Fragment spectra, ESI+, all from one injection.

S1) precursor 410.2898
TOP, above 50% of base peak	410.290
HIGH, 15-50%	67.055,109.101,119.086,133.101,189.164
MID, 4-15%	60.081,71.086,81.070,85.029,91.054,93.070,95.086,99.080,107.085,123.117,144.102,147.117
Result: Ion formula C23H40NO5+; adduct and structure open. Retention 309 s.
Assigned peaks: 410.290 precursor; 189.164 C14H21+; 147.117 C11H15+; 144.102 C7H14NO2+; 133.101 C10H13+; 123.117 C9H15+; 119.086 C9H11+; 109.101 C8H13+; 107.085 C8H11+; 99.080 C6H11O+; 95.086 C7H11+; 93.070 C7H9+; 91.054 C7H7+; 85.029 C4H5O2+; 81.070 C6H9+; 71.086 C5H11+; 67.055 C5H7+; 60.081 C3H10N+

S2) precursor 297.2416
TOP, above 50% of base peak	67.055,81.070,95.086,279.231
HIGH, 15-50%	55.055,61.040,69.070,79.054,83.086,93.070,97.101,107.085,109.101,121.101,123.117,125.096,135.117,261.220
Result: Ion formula C18H33O3+; adduct and structure open. Retention 295 s.
Assigned peaks: 279.231 C18H31O2+; 261.220 C18H29O+; 135.117 C10H15+; 125.096 C8H13O+; 123.117 C9H15+; 121.101 C9H13+; 109.101 C8H13+; 107.085 C8H11+; 97.101 C7H13+; 95.086 C7H11+; 93.070 C7H9+; 83.086 C6H11+; 81.070 C6H9+; 79.054 C6H7+; 69.070 C5H9+; 67.055 C5H7+; 55.055 C4H7+

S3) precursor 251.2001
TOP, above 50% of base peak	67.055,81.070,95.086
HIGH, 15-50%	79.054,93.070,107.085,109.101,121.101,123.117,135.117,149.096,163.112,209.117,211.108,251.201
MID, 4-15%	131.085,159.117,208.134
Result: Ion formula C16H27O2+; adduct and structure open. Class: Fatty Acyls. Retention 286 s.
Assigned peaks: 251.201 precursor; 163.112 C11H15O+; 149.096 C10H13O+; 135.117 C10H15+; 131.085 C10H11+; 123.117 C9H15+; 121.101 C9H13+; 109.101 C8H13+; 107.085 C8H11+; 95.086 C7H11+; 93.070 C7H9+; 81.070 C6H9+; 79.054 C6H7+; 67.055 C5H7+

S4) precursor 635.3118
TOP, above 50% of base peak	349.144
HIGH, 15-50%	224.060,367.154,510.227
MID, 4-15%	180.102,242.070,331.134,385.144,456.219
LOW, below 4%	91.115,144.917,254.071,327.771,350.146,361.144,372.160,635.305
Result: Unassigned. Retention 308 s.

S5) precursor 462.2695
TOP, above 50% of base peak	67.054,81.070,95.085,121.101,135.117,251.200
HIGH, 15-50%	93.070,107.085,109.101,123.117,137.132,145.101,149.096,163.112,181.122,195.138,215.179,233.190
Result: C22H40NO9+; most likely C22H36O9 as [M+NH4]+. No structure assigned. Retention 286 s.
Assigned peaks: 251.200 C16H27O2+; 233.190 C16H25O+; 215.179 C16H23+; 195.138 C12H19O2+; 181.122 C11H17O2+; 163.112 C11H15O+; 149.096 C10H13O+; 145.101 C11H13+; 137.132 C10H17+; 135.117 C10H15+; 123.117 C9H15+; 121.101 C9H13+; 109.101 C8H13+; 107.085 C8H11+; 95.085 C7H11+; 93.070 C7H9+; 81.070 C6H9+; 67.054 C5H7+

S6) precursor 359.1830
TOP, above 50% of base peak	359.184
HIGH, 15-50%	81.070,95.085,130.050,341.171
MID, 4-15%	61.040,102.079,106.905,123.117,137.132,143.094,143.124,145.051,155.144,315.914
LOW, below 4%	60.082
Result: Ion formula C19H28NaO5+; adduct and structure open. Another ion of the same compound would help confirm this. Retention 295 s.
Assigned peaks: 359.184 precursor; 341.171 C19H26NaO4+; 137.132 C10H17+; 123.117 C9H15+; 95.085 C7H11+; 81.070 C6H9+

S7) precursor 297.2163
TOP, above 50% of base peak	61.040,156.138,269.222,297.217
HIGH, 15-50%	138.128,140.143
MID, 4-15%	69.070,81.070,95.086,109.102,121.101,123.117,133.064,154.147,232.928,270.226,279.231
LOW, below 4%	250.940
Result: Ion formula C16H29N2O3+; adduct and structure open. Another ion of the same compound would help confirm this. Retention 297 s.
Assigned peaks: 297.217 precursor; 269.222 C15H29N2O2+; 156.138 C9H18NO+; 140.143 C9H18N+; 138.128 C9H16N+; 133.064 C9H9O+; 123.117 C9H15+; 121.101 C9H13+; 109.102 C8H13+; 95.086 C7H11+; 81.070 C6H9+; 69.070 C5H9+

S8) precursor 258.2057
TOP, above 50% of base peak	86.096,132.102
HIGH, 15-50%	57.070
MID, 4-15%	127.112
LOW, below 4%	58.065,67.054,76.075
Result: Level 2: Leu-C8:0 | C14H27NO3 | [M+H]+ | CCCCCCCC(=O)NC(CC(C)C)C(=O)O Regioisomers cannot be ruled out by MS2. Retention 315 s.
Assigned peaks: 132.102 C6H14NO2+; 127.112 C8H15O+; 86.096 C5H12N+; 67.054 C5H7+; 57.070 C4H9+

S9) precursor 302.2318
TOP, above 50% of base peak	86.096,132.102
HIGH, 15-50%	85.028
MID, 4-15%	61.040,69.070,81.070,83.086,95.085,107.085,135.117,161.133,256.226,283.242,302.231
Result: C16H32NO4+; most likely C16H31NO4 as [M+H]+. No structure assigned. Class: Carboxylic acids and derivatives. Retention 314 s.
Assigned peaks: 302.231 precursor; 256.226 C15H30NO2+; 161.133 C12H17+; 135.117 C10H15+; 132.102 C6H14NO2+; 107.085 C8H11+; 95.085 C7H11+; 86.096 C5H12N+; 85.028 C4H5O2+; 83.086 C6H11+; 81.070 C6H9+; 69.070 C5H9+

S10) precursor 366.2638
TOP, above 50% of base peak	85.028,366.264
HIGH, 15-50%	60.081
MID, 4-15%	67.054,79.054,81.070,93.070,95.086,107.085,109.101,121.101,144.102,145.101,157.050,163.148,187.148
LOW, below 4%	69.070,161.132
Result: Ion formula C21H36NO4+; adduct and structure open. Class: Fatty Acyls. Retention 297 s.
Assigned peaks: 366.264 precursor; 187.148 C14H19+; 163.148 C12H19+; 157.050 C7H9O4+; 145.101 C11H13+; 144.102 C7H14NO2+; 121.101 C9H13+; 109.101 C8H13+; 107.085 C8H11+; 95.086 C7H11+; 93.070 C7H9+; 85.028 C4H5O2+; 81.070 C6H9+; 79.054 C6H7+; 67.054 C5H7+; 60.081 C3H10N+

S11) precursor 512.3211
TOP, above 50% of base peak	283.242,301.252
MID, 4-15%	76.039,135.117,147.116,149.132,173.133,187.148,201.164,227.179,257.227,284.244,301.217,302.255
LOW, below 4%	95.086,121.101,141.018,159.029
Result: C27H46NO8+; most likely C27H42O8 as [M+NH4]+. No structure assigned. Class: Steroids and steroid derivatives. Retention 316 s.
Possible structures for C27H42O8 [M+NH4]+ (probability): 19% CC(=O)C1CCC2C3CCC4CC(OC5OC(C(=O)O)C(O)C(O)C5O)CCC4(C)C3CCC12C (in silico); 81% something else
Assigned peaks: 301.252 C21H33O+; 301.217 C20H29O2+; 283.242 C21H31+; 257.227 C19H29+; 227.179 C17H23+; 201.164 C15H21+; 187.148 C14H19+; 173.133 C13H17+; 149.132 C11H17+; 147.116 C11H15+; 135.117 C10H15+

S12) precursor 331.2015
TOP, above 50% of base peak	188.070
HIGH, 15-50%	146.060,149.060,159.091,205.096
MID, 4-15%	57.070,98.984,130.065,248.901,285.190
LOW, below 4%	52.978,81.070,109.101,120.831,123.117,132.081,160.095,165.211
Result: Formula C19H26N2O3, ion [M+H]+. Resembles Trp-C8:0 (CCCCCCCC(=O)NC(Cc1c[nH]c2ccccc12)C(=O)O) but not peak for peak; possibly an isomer. Retention 315 s.
Assigned peaks: 205.096 C11H13N2O2+; 188.070 C11H10NO2+; 159.091 C10H11N2+; 146.060 C9H8NO+; 132.081 C9H10N+; 130.065 C9H8N+; 109.101 C8H13+

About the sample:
Source: Homo sapiens
MS platform: Q Exactive
Study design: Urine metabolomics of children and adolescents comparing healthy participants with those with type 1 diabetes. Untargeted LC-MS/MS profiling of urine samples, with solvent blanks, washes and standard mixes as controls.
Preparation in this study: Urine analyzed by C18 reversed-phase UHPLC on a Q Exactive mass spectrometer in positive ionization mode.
Material: urine
Method: C18 RP-UHPLC positive mode, Q Exactive
Clinical group: healthy
Dataset: SEED Grants - - Urine
